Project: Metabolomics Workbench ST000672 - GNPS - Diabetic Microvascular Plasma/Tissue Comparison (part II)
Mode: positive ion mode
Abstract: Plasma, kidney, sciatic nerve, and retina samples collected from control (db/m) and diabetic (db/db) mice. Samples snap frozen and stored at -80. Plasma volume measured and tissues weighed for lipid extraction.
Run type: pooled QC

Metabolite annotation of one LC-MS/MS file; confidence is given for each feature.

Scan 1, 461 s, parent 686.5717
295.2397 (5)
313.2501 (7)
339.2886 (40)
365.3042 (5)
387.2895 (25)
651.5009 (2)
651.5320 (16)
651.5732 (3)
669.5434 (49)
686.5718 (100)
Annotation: Fragments are those of a diacylglycerol. Mass fits DG 18:1_22:5, C43H72O5, as [M+NH4]+.
Fragment ions: m/z 686.5718 precursor; m/z 669.5434 C43H73O5+ (loss of NH3); m/z 651.5320 C43H71O4+ (loss of H2O + NH3); m/z 387.2895 C25H39O3+; m/z 365.3042 C23H41O3+; m/z 339.2886 C21H39O3+

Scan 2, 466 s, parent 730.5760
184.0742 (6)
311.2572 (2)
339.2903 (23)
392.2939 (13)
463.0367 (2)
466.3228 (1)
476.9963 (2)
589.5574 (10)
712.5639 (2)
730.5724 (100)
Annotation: Ion formula C41H81NO7P+; adduct and structure open. Estimated probability 1.00.
Fragment ions: m/z 730.5724 precursor; m/z 712.5639 C41H79NO6P+ (loss of H2O); m/z 589.5574 C39H73O3+ (loss of C2H8NO4P); m/z 339.2903 C21H39O3+; m/z 311.2572 C19H35O3+; m/z 184.0742 C5H15NO4P+

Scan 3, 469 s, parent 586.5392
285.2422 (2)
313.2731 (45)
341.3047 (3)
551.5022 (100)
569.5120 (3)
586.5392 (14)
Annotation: Head-group and chain ions give diacylglycerol: DG 16:0_16:0, C35H68O5, [M+NH4]+.
Fragment ions: m/z 586.5392 precursor; m/z 551.5022 C35H67O4+ (loss of H2O + NH3); m/z 313.2731 C19H37O3+

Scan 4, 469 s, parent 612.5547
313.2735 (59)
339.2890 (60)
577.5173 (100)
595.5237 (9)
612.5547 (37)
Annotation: DG 16:0_18:1, C37H70O5, [M+NH4]+; diacylglycerol by its class-specific fragments.
Fragment ions: m/z 612.5547 precursor; m/z 577.5173 C37H69O4+ (loss of H2O + NH3); m/z 339.2890 C21H39O3+; m/z 313.2735 C19H37O3+

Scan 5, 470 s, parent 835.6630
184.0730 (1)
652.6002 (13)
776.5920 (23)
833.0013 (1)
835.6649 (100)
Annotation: Lipid SM 42:2;O2 (C47H93N2O6P, [M+Na]+); chains and positions are not fixed. Estimated probability 0.99.
Fragment ions: m/z 835.6649 precursor; m/z 776.5920 C44H84NNaO6P+ (loss of C3H9N)

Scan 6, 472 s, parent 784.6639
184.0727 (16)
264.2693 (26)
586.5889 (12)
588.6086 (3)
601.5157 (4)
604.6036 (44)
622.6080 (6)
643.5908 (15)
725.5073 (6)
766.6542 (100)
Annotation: Likely formula C46H89NO8 ([M+H]+, ion C46H90NO8+). Estimated probability 1.00.
Fragment ions: m/z 766.6542 C46H88NO7+ (loss of H2O); m/z 643.5908 C39H79O6+ (loss of C7H11NO2); m/z 604.6036 C40H78NO2+ (loss of C6H12O6); m/z 264.2693 C18H34N+; m/z 184.0727 C9H12O4+•

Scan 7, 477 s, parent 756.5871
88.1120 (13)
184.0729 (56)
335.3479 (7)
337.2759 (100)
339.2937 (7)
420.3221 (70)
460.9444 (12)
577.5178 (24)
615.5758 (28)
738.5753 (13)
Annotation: Ion formula C43H83NO7P+; adduct and structure open. Estimated probability 1.00.
Fragment ions: m/z 615.5758 C41H75O3+ (loss of C2H8NO4P); m/z 577.5178 C37H69O4+ (loss of C6H14NO3P); m/z 420.3221 C22H47NO4P+; m/z 337.2759 C21H37O3+; m/z 184.0729 C5H15NO4P+; m/z 88.1120 C5H14N+

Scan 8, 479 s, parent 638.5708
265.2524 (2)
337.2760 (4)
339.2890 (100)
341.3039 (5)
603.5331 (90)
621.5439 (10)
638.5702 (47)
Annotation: diacylglycerol; DG 18:1_18:1; C39H72O5; [M+NH4]+.
Fragment ions: m/z 638.5702 precursor; m/z 621.5439 C39H73O5+ (loss of NH3); m/z 603.5331 C39H71O4+ (loss of H2O + NH3); m/z 341.3039 C21H41O3+; m/z 339.2890 C21H39O3+; m/z 337.2760 C21H37O3+

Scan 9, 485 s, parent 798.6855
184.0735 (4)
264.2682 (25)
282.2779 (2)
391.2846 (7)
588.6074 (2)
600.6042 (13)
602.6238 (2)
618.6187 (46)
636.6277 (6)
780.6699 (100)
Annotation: Likely formula C47H91NO8 ([M+H]+, ion C47H92NO8+). Estimated probability 1.00.
Fragment ions: m/z 780.6699 C47H90NO7+ (loss of H2O); m/z 636.6277 C41H82NO3+ (loss of C6H10O5); m/z 618.6187 C41H80NO2+ (loss of C6H12O6); m/z 391.2846 C24H39O4+; m/z 264.2682 C18H34N+

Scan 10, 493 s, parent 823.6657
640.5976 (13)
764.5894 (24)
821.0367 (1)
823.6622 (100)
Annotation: Likely formula C46H93N2O6P ([M+Na]+, ion C46H93N2NaO6P+). Estimated probability 0.99.
Fragment ions: m/z 823.6622 precursor; m/z 764.5894 C43H84NNaO6P+ (loss of C3H9N)

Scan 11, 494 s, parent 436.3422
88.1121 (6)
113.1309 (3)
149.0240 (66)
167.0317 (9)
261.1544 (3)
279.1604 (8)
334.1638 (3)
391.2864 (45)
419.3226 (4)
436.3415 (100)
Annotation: Likely formula C26H42O4 ([M+NH4]+, ion C26H46NO4+). Estimated probability 0.94.
Fragment ions: m/z 436.3415 precursor; m/z 391.2864 C24H39O4+ (loss of C2H7N); m/z 279.1604 C16H23O4+ (loss of C10H23N); m/z 149.0240 C8H5O3+

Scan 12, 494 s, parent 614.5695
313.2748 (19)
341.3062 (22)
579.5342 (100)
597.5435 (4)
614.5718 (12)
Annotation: DG 16:0_18:0, C37H72O5, [M+NH4]+; diacylglycerol by its class-specific fragments.
Fragment ions: m/z 614.5718 precursor; m/z 579.5342 C37H71O4+ (loss of H2O + NH3); m/z 341.3062 C21H41O3+; m/z 313.2748 C19H37O3+

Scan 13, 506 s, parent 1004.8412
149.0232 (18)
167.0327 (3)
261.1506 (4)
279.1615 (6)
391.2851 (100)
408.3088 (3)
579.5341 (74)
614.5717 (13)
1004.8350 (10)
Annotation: No confident match or formula.

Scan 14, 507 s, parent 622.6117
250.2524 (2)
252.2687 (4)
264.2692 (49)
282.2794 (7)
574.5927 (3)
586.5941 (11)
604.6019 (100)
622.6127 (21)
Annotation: Fragments are those of a ceramide. Mass fits Cer 18:1;O2/22:0, C40H79NO3, as [M+H]+.
Fragment ions: m/z 622.6127 precursor; m/z 604.6019 C40H78NO2+ (loss of H2O); m/z 586.5941 C40H76NO+ (loss of 2 H2O); m/z 282.2794 C18H36NO+; m/z 264.2692 C18H34N+; m/z 252.2687 C17H34N+

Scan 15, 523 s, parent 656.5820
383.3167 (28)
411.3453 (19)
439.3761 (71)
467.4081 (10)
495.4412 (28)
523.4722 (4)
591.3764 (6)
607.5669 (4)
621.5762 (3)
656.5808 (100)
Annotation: triacylglycerol; TG 36:0; C39H74O6; [M+NH4]+.
Fragment ions: m/z 656.5808 precursor; m/z 523.4722 C33H63O4+ (loss of C6H15NO2); m/z 495.4412 C31H59O4+ (loss of C8H19NO2); m/z 467.4081 C29H55O4+ (loss of C10H23NO2); m/z 439.3761 C27H51O4+; m/z 411.3453 C25H47O4+; m/z 383.3167 C23H43O4+

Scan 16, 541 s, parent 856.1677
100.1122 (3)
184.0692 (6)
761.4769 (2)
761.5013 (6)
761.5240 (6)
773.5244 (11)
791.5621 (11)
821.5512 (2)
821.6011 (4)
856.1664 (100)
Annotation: No confident match or formula.

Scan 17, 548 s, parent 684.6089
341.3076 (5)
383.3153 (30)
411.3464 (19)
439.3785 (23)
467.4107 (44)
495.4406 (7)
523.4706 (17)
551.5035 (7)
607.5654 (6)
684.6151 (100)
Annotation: [M+NH4]+ of TG 38:0, C41H78O6 (rule-based lipid annotation).
Fragment ions: m/z 684.6151 precursor; m/z 607.5654 C39H75O4+ (loss of C2H7NO2); m/z 551.5035 C35H67O4+ (loss of C6H15NO2); m/z 523.4706 C33H63O4+ (loss of C8H19NO2); m/z 495.4406 C31H59O4+ (loss of C10H23NO2); m/z 467.4107 C29H55O4+; m/z 439.3785 C27H51O4+; m/z 411.3464 C25H47O4+; m/z 383.3153 C23H43O4+

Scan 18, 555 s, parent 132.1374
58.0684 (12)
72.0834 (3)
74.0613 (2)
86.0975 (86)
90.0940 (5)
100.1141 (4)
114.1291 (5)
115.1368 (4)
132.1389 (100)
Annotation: Likely formula C7H17NO ([M+H]+, ion C7H18NO+). Estimated probability 0.91.
Fragment ions: m/z 132.1389 precursor; m/z 86.0975 C5H12N+ (loss of C2H6O)

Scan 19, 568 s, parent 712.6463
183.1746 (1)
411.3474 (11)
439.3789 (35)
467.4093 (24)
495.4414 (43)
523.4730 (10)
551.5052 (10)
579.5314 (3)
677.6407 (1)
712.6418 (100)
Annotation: [M+NH4]+ of TG 40:0, C43H82O6 (rule-based lipid annotation).
Fragment ions: m/z 712.6418 precursor; m/z 551.5052 C35H67O4+ (loss of C8H19NO2); m/z 523.4730 C33H63O4+ (loss of C10H23NO2); m/z 495.4414 C31H59O4+; m/z 467.4093 C29H55O4+; m/z 439.3789 C27H51O4+; m/z 411.3474 C25H47O4+

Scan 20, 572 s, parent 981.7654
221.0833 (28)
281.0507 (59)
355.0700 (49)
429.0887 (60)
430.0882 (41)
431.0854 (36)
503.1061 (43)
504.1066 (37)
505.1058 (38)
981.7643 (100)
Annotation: Unknown.

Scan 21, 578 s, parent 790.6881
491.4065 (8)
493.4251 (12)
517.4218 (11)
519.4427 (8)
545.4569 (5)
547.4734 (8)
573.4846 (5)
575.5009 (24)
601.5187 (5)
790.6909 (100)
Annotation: Lipid: TG 46:3 (C49H88O6, [M+NH4]+).
Fragment ions: m/z 790.6909 precursor; m/z 601.5187 C39H69O4+ (loss of C10H23NO2); m/z 575.5009 C37H67O4+; m/z 547.4734 C35H63O4+; m/z 545.4569 C35H61O4+; m/z 519.4427 C33H59O4+; m/z 493.4251 C31H57O4+

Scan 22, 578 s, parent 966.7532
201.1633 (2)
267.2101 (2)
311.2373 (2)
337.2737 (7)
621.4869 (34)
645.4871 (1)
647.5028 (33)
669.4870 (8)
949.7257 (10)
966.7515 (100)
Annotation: triacylglycerol; TG 60:13; C63H96O6; [M+NH4]+.
Fragment ions: m/z 966.7515 precursor; m/z 949.7257 C63H97O6+ (loss of NH3); m/z 669.4870 C45H65O4+; m/z 647.5028 C43H67O4+; m/z 621.4869 C41H65O4+; m/z 337.2737 C21H37O3+; m/z 311.2373 C22H31O+; m/z 267.2101 C20H27+; m/z 201.1633 C15H21+

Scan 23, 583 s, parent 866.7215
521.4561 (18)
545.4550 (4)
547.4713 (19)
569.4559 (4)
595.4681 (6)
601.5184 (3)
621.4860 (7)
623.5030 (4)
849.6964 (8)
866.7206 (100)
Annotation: Level 3: TG 52:7 | C55H92O6 | [M+NH4]+.
Fragment ions: m/z 866.7206 precursor; m/z 849.6964 C55H93O6+ (loss of NH3); m/z 623.5030 C41H67O4+; m/z 621.4860 C41H65O4+; m/z 601.5184 C39H69O4+; m/z 569.4559 C37H61O4+; m/z 547.4713 C35H63O4+; m/z 545.4550 C35H61O4+; m/z 521.4561 C33H61O4+

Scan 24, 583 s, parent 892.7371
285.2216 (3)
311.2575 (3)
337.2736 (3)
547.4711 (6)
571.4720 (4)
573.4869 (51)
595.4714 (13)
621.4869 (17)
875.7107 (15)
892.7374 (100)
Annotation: triacylglycerol; TG 54:8; C57H94O6; [M+NH4]+.
Fragment ions: m/z 892.7374 precursor; m/z 875.7107 C57H95O6+ (loss of NH3); m/z 621.4869 C41H65O4+; m/z 595.4714 C39H63O4+; m/z 573.4869 C37H65O4+; m/z 571.4720 C37H63O4+; m/z 547.4711 C35H63O4+; m/z 337.2736 C21H37O3+; m/z 311.2575 C19H35O3+; m/z 285.2216 C20H29O+

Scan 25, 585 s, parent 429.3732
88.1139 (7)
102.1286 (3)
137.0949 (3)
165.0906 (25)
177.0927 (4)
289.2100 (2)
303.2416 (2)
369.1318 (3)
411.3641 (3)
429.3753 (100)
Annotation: Ion formula C29H49O2+; adduct and structure open. Estimated probability 0.96.
Fragment ions: m/z 429.3753 precursor; m/z 411.3641 C29H47O+ (loss of H2O); m/z 165.0906 C10H13O2+

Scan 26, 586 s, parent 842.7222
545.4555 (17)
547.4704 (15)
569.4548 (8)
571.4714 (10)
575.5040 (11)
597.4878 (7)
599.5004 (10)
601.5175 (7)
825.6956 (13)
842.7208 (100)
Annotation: [M+NH4]+ of TG 50:5, C53H92O6 (rule-based lipid annotation).
Fragment ions: m/z 842.7208 precursor; m/z 825.6956 C53H93O6+ (loss of NH3); m/z 601.5175 C39H69O4+; m/z 597.4878 C39H65O4+; m/z 575.5040 C37H67O4+; m/z 571.4714 C37H63O4+; m/z 569.4548 C37H61O4+; m/z 547.4704 C35H63O4+; m/z 545.4555 C35H61O4+

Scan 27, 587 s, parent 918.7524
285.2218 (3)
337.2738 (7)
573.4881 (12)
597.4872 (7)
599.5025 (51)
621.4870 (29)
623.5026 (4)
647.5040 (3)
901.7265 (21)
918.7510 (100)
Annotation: Level 3: TG 56:9 | C59H96O6 | [M+NH4]+.
Fragment ions: m/z 918.7510 precursor; m/z 901.7265 C59H97O6+ (loss of NH3); m/z 647.5040 C43H67O4+; m/z 623.5026 C41H67O4+; m/z 621.4870 C41H65O4+; m/z 599.5025 C39H67O4+; m/z 597.4872 C39H65O4+; m/z 573.4881 C37H65O4+; m/z 337.2738 C21H37O3+; m/z 285.2218 C20H29O+

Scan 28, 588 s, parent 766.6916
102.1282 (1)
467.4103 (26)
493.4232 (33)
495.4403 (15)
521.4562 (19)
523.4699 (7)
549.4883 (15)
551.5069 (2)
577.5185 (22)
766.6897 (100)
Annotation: [M+NH4]+ of TG 44:1, C47H88O6 (rule-based lipid annotation).
Fragment ions: m/z 766.6897 precursor; m/z 577.5185 C37H69O4+ (loss of C10H23NO2); m/z 551.5069 C35H67O4+; m/z 549.4883 C35H65O4+; m/z 523.4699 C33H63O4+; m/z 521.4562 C33H61O4+; m/z 495.4403 C31H59O4+; m/z 493.4232 C31H57O4+; m/z 467.4103 C29H55O4+; m/z 102.1282 C6H16N+

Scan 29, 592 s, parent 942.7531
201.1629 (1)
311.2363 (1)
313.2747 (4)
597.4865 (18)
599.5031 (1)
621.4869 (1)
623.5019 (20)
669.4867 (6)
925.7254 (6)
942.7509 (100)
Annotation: [M+NH4]+ of TG 58:11, C61H96O6 (rule-based lipid annotation).
Fragment ions: m/z 942.7509 precursor; m/z 925.7254 C61H97O6+ (loss of NH3); m/z 669.4867 C45H65O4+; m/z 623.5019 C41H67O4+; m/z 621.4869 C41H65O4+; m/z 599.5031 C39H67O4+; m/z 597.4865 C39H65O4+; m/z 313.2747 C19H37O3+; m/z 311.2363 C22H31O+; m/z 201.1629 C15H21+

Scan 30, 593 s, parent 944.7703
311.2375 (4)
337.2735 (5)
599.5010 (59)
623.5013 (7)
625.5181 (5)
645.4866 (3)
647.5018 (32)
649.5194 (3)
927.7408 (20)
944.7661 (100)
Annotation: triacylglycerol; TG 58:10; C61H98O6; [M+NH4]+. Only the total of carbons and double bonds is known.
Fragment ions: m/z 944.7661 precursor; m/z 927.7408 C61H99O6+ (loss of NH3); m/z 649.5194 C43H69O4+; m/z 647.5018 C43H67O4+; m/z 645.4866 C43H65O4+; m/z 625.5181 C41H69O4+; m/z 623.5013 C41H67O4+; m/z 599.5010 C39H67O4+; m/z 337.2735 C21H37O3+; m/z 311.2375 C22H31O+

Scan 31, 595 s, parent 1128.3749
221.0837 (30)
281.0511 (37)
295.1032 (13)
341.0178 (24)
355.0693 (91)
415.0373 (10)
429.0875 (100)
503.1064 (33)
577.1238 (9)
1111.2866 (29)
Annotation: Unknown.

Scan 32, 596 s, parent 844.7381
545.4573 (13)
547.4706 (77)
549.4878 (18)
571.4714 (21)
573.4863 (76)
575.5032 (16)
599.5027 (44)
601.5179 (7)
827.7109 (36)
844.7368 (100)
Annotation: Level 3: TG 50:4 | C53H94O6 | [M+NH4]+.
Fragment ions: m/z 844.7368 precursor; m/z 827.7109 C53H95O6+ (loss of NH3); m/z 601.5179 C39H69O4+; m/z 599.5027 C39H67O4+; m/z 575.5032 C37H67O4+; m/z 573.4863 C37H65O4+; m/z 571.4714 C37H63O4+; m/z 549.4878 C35H65O4+; m/z 547.4706 C35H63O4+; m/z 545.4573 C35H61O4+

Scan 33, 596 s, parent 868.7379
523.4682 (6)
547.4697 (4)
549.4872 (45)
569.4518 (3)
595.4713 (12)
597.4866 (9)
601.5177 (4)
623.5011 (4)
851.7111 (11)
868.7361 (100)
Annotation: triacylglycerol; TG 52:6; C55H94O6; [M+NH4]+.
Fragment ions: m/z 868.7361 precursor; m/z 851.7111 C55H95O6+ (loss of NH3); m/z 623.5011 C41H67O4+; m/z 601.5177 C39H69O4+; m/z 597.4866 C39H65O4+; m/z 595.4713 C39H63O4+; m/z 549.4872 C35H65O4+; m/z 547.4697 C35H63O4+

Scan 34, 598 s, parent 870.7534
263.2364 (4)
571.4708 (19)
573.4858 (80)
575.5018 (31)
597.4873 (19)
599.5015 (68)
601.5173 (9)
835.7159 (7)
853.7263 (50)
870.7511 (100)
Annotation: triacylglycerol; TG 52:5; C55H96O6; [M+NH4]+.
Fragment ions: m/z 870.7511 precursor; m/z 853.7263 C55H97O6+ (loss of NH3); m/z 835.7159 C55H95O5+ (loss of H2O + NH3); m/z 601.5173 C39H69O4+; m/z 599.5015 C39H67O4+; m/z 597.4873 C39H65O4+; m/z 575.5018 C37H67O4+; m/z 573.4858 C37H65O4+; m/z 571.4708 C37H63O4+; m/z 263.2364 C18H31O+

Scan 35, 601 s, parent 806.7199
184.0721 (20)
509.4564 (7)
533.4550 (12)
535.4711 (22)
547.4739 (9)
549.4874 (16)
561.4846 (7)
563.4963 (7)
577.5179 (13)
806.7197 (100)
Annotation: triacylglycerol; TG 47:2; C50H92O6; [M+NH4]+.
Fragment ions: m/z 806.7197 precursor; m/z 577.5179 C37H69O4+; m/z 549.4874 C35H65O4+; m/z 547.4739 C35H63O4+; m/z 535.4711 C34H63O4+; m/z 533.4550 C34H61O4+; m/z 509.4564 C32H61O4+

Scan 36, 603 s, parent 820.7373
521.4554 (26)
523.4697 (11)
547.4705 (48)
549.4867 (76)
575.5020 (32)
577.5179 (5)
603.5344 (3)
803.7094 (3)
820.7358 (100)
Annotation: triacylglycerol; TG 48:2; C51H94O6; [M+NH4]+.
Fragment ions: m/z 820.7358 precursor; m/z 577.5179 C37H69O4+; m/z 575.5020 C37H67O4+; m/z 549.4867 C35H65O4+; m/z 547.4705 C35H63O4+; m/z 523.4697 C33H63O4+; m/z 521.4554 C33H61O4+

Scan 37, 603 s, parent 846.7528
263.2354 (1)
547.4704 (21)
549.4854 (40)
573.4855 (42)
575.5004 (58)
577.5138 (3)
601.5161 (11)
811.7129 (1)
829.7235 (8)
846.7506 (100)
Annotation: [M+NH4]+ of TG 50:3, C53H96O6 (rule-based lipid annotation).
Fragment ions: m/z 846.7506 precursor; m/z 601.5161 C39H69O4+; m/z 573.4855 C37H65O4+; m/z 549.4854 C35H65O4+; m/z 547.4704 C35H63O4+

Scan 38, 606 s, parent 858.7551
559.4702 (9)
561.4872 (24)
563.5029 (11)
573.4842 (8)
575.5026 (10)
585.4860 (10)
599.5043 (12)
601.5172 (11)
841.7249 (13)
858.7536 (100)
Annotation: Lipid: TG 51:4 (C54H96O6, [M+NH4]+).
Fragment ions: m/z 858.7536 precursor; m/z 841.7249 C54H97O6+ (loss of NH3); m/z 601.5172 C39H69O4+; m/z 599.5043 C39H67O4+; m/z 585.4860 C38H65O4+; m/z 575.5026 C37H67O4+; m/z 563.5029 C36H67O4+; m/z 561.4872 C36H65O4+; m/z 559.4702 C36H63O4+
